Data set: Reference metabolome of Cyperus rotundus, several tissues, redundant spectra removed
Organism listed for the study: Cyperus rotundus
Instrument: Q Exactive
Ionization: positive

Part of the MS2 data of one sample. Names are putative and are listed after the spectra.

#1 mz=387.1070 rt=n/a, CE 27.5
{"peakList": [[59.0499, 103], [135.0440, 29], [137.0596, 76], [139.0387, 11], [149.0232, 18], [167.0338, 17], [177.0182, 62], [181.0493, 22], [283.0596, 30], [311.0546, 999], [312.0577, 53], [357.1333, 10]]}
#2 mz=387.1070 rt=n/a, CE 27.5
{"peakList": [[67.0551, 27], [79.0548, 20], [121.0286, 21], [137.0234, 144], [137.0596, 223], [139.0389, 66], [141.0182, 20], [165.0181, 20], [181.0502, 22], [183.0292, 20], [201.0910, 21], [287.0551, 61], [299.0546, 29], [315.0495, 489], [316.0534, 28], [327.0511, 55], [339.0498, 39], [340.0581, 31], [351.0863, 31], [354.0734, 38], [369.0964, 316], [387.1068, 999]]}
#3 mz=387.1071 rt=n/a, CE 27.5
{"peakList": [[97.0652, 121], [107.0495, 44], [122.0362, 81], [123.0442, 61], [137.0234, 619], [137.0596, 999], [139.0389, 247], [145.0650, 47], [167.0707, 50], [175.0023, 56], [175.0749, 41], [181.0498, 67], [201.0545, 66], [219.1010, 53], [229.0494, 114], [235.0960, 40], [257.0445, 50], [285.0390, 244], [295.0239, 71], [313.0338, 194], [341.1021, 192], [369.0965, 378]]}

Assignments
1 (387.1070): Ion formula probably C20H19O8+.
Peak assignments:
- 59.0499: C3H7O+
- 137.0596: C8H9O2+
- 177.0182: C9H5O4+
- 311.0546: C17H11O6+
2 (387.1070): Likely formula C20H18O8 ([M+H]+, ion C20H19O8+).
Peak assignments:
- 67.0551: C5H7+
- 79.0548: C6H7+
- 121.0286: C7H5O2+
- 137.0234: C7H5O3+
- 137.0596: C8H9O2+
- 139.0389: C7H7O3+
- 141.0182: C6H5O4+
- 165.0181: C8H5O4+
- 181.0502: C9H9O4+
- 183.0292: C8H7O5+
- 201.0910: C13H13O2+
- 287.0551: C15H11O6+
- 299.0546: C16H11O6+
- 315.0495: C16H11O7+
- 327.0511: C17H11O7+
- 339.0498: C18H11O7+
- 351.0863: C20H15O6+
- 369.0964: C20H17O7+
- 387.1068: precursor
3 (387.1071): Ion formula C20H19O8+; adduct and structure open.
Peak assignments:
- 97.0652: C6H9O+
- 107.0495: C7H7O+
- 123.0442: C7H7O2+
- 137.0234: C7H5O3+
- 137.0596: C8H9O2+
- 139.0389: C7H7O3+
- 145.0650: C10H9O+
- 167.0707: C9H11O3+
- 175.0749: C11H11O2+
- 181.0498: C9H9O4+
- 201.0545: C12H9O3+
- 219.1010: C13H15O3+
- 229.0494: C13H9O4+
- 235.0960: C13H15O4+
- 257.0445: C14H9O5+
- 285.0390: C15H9O6+
- 313.0338: C16H9O7+
- 341.1021: C19H17O6+
- 369.0965: C20H17O7+
